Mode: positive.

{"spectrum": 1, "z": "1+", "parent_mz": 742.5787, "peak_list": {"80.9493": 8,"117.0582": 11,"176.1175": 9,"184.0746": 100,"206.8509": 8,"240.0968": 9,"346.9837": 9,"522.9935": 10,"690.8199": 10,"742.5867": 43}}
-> Level 3: PC O-34:3 | C42H80NO7P | [M+H]+. RT = 491 s

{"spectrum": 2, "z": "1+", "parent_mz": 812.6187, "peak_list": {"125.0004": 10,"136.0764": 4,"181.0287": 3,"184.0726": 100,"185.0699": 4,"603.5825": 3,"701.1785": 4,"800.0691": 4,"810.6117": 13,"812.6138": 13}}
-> Fragments are those of a phosphatidylcholine. Mass fits PC 38:3, C46H86NO8P, as [M+H]+. RT = 502 s

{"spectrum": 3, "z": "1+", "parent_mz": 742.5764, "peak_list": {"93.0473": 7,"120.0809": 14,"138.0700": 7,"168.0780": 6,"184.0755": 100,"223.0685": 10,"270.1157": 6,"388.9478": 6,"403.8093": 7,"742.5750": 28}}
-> [M+H]+ of PC O-34:3, C42H80NO7P (rule-based lipid annotation). RT = 492 s

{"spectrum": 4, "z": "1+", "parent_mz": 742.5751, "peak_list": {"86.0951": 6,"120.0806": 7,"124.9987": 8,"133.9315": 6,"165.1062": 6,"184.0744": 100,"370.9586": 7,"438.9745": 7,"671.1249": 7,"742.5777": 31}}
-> ether phosphatidylcholine; PC O-34:3; C42H80NO7P; [M+H]+. Only the total of carbons and double bonds is known. RT = 496 s

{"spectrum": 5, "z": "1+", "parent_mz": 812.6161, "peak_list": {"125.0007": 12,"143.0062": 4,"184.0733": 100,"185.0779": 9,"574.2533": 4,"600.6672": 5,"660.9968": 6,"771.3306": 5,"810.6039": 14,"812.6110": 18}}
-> Level 3: PC 38:3 | C46H86NO8P | [M+H]+. RT = 501 s

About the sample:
Sample origin: Homo sapiens
Mass spectrometer: maXis 4G
Preparation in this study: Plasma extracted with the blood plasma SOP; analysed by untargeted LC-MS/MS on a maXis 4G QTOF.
Clinical group: healthy
Material: blood plasma
Title: Nobel twin study blood plasma
Accession: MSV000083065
